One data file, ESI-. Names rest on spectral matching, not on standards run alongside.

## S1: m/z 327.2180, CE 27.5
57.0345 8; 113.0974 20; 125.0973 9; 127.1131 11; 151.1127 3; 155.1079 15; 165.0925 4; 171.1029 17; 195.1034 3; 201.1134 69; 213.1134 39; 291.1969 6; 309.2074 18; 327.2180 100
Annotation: Likely formula C18H32O5 ([M-H]-, ion C18H31O5-). Likely class: Fatty Acyls. Confidence 1.00.
Candidates for C18H32O5 [M-H]-, with the chance of each: CCCCCC(=O)CCC(O)C(=O)CCCCCCCC(=O)O (in silico) 14%; none of these 86%
Peak assignments: 57.0345 C3H5O-; 113.0974 C7H13O-; 125.0973 C8H13O-; 127.1131 C8H15O-; 151.1127 C10H15O-; 155.1079 C9H15O2-; 165.0925 C10H13O2-; 171.1029 C9H15O3-; 195.1034 C11H15O3-; 201.1134 C10H17O4-; 213.1134 C11H17O4-; 291.1969 C18H27O3- loss of 2 H2O; 309.2074 C18H29O4- loss of H2O; 327.2180 C18H31O5- precursor

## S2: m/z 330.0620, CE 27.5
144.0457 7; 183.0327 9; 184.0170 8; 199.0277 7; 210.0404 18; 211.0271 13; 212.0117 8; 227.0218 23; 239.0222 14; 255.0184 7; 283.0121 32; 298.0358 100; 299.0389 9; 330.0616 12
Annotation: Likely formula C16H13NO7 ([M-H]-, ion C16H12NO7-). Confidence 0.97.
Peak assignments: 144.0457 C9H6NO-; 210.0404 C9H8NO5-; 298.0358 C15H8NO6- loss of CH4O; 330.0616 C16H12NO7- precursor

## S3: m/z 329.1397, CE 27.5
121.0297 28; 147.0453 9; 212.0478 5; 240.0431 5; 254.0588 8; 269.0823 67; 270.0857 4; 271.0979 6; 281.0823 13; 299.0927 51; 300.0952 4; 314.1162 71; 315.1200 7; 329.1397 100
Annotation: Likely formula C19H22O5 ([M-H]-, ion C19H21O5-). Confidence 1.00.
Candidates for C19H22O5 [M-H]-, with the chance of each: Fragransol B, COc1cc(C2Oc3c(OC)cc(CCO)cc3C2C)ccc1O 16%; none of these 84%
Peak assignments: 121.0297 C7H5O2-; 147.0453 C9H7O2-; 254.0588 C15H10O4-•; 269.0823 C16H13O4- loss of C3H8O; 271.0979 C16H15O4- loss of C3H6O; 281.0823 C17H13O4- loss of C2H8O; 299.0927 C17H15O5- loss of C2H6; 314.1162 C18H18O5-•; 329.1397 C19H21O5- precursor

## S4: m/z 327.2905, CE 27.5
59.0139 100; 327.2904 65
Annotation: Composition C20H39O3-; not identified further. Confidence 0.99.
Peak assignments: 59.0139 C2H3O2-; 327.2904 C20H39O3- precursor

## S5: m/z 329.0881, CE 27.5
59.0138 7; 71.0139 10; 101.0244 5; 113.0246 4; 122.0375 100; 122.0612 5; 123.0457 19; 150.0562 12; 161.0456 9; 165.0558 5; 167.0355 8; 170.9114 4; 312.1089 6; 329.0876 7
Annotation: Likely formula C14H18O9 ([M-H]-, ion C14H17O9-). Likely class: Organooxygen compounds. Confidence 0.98.
Peak assignments: 59.0138 C2H3O2-; 71.0139 C3H3O2-; 101.0244 C4H5O3-; 113.0246 C5H5O3-; 122.0375 C7H6O2-•; 123.0457 C7H7O2-; 161.0456 C6H9O5-; 165.0558 C9H9O3-; 167.0355 C8H7O4-; 329.0876 C14H17O9- precursor

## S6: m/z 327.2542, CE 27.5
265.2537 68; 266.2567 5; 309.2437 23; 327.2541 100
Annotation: Likely formula C19H36O4 ([M-H]-, ion C19H35O4-). Likely class: Fatty Acyls. Confidence 0.99.
Candidates for C19H36O4 [M-H]-, with the chance of each: Nonadecandioic acid, O=C(O)CCCCCCCCCCCCCCCCCC(=O)O 45%; 4-propan-2-ylhexadecanedioic acid, CC(C)C(CCCCCCCCCCCC(=O)O)CCC(=O)O 4%; none of these 51%
Peak assignments: 265.2537 C18H33O- loss of CH2O3; 309.2437 C19H33O3- loss of H2O; 327.2541 C19H35O4- precursor

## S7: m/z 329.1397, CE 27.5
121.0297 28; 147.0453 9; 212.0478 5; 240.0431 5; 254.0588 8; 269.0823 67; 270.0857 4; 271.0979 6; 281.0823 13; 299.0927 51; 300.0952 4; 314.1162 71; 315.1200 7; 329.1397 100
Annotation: Likely formula C19H22O5 ([M-H]-, ion C19H21O5-). Confidence 1.00.
Candidates for C19H22O5 [M-H]-, with the chance of each: Fragransol B, COc1cc(C2Oc3c(OC)cc(CCO)cc3C2C)ccc1O 16%; none of these 84%
Peak assignments: 121.0297 C7H5O2-; 147.0453 C9H7O2-; 254.0588 C15H10O4-•; 269.0823 C16H13O4- loss of C3H8O; 271.0979 C16H15O4- loss of C3H6O; 281.0823 C17H13O4- loss of C2H8O; 299.0927 C17H15O5- loss of C2H6; 314.1162 C18H18O5-•; 329.1397 C19H21O5- precursor

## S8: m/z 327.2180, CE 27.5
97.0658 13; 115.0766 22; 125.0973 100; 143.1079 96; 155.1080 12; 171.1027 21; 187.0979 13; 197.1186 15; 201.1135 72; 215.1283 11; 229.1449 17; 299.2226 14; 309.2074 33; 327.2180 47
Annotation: Likely formula C18H32O5 ([M-H]-, ion C18H31O5-). Confidence 0.99.
Peak assignments: 97.0658 C6H9O-; 115.0766 C6H11O2-; 125.0973 C8H13O-; 143.1079 C8H15O2-; 155.1080 C9H15O2-; 171.1027 C9H15O3-; 187.0979 C9H15O4-; 197.1186 C11H17O3-; 201.1135 C10H17O4-; 215.1283 C11H19O4-; 229.1449 C12H21O4- loss of C6H10O; 299.2226 C17H31O4- loss of CO; 309.2074 C18H29O4- loss of H2O; 327.2180 C18H31O5- precursor

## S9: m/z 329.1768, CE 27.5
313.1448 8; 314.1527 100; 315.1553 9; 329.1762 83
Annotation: Likely formula C20H26O4 ([M-H]-, ion C20H25O4-). Confidence 0.99.
Peak assignments: 313.1448 C19H21O4- loss of CH4; 314.1527 C19H22O4-•; 329.1762 C20H25O4- precursor

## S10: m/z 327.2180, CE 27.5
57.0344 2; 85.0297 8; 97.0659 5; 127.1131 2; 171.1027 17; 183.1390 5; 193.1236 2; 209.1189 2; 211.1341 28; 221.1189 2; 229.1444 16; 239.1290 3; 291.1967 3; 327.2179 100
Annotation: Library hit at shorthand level: FA 18:2;O3 | C18H32O5 | [M-H]-. The places of the oxygens and of any double bond are not determined. Class: fatty acid.
Peak assignments: 57.0344 C3H5O-; 85.0297 C4H5O2-; 97.0659 C6H9O-; 127.1131 C8H15O-; 171.1027 C9H15O3-; 183.1390 C11H19O2-; 193.1236 C12H17O2-; 209.1189 C12H17O3-; 211.1341 C12H19O3-; 229.1444 C12H21O4- loss of C6H10O; 239.1290 C13H19O4- loss of C5H12O; 291.1967 C18H27O3- loss of 2 H2O; 327.2179 C18H31O5- precursor

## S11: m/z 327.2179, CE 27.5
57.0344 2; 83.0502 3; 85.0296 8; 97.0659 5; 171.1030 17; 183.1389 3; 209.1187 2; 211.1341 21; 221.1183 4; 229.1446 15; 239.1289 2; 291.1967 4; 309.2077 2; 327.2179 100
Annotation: C18H32O5, seen as [M-H]-: FA 18:2;O3. (fatty acid).
Peak assignments: 57.0344 C3H5O-; 85.0296 C4H5O2-; 97.0659 C6H9O-; 171.1030 C9H15O3-; 183.1389 C11H19O2-; 209.1187 C12H17O3-; 211.1341 C12H19O3-; 229.1446 C12H21O4- loss of C6H10O; 239.1289 C13H19O4- loss of C5H12O; 291.1967 C18H27O3- loss of 2 H2O; 309.2077 C18H29O4- loss of H2O; 327.2179 C18H31O5- precursor

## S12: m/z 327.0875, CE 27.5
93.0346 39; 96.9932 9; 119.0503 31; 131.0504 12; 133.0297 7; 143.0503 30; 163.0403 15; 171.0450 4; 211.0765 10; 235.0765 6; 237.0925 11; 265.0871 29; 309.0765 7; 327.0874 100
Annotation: Composition C18H15O6-; not identified further. Confidence 1.00.
Peak assignments: 93.0346 C6H5O-; 96.9932 C4HO3-; 119.0503 C8H7O-; 131.0504 C9H7O-; 133.0297 C8H5O2-; 143.0503 C10H7O-; 163.0403 C9H7O3-; 171.0450 C11H7O2-; 211.0765 C14H11O2-; 235.0765 C16H11O2- loss of C2H4O4; 237.0925 C16H13O2- loss of C2H2O4; 265.0871 C17H13O3- loss of CH2O3; 309.0765 C18H13O5- loss of H2O; 327.0874 C18H15O6- precursor

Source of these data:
Organism listed for the study: Aconitum carmichaelii
Mass spectrometer: Q Exactive
Study: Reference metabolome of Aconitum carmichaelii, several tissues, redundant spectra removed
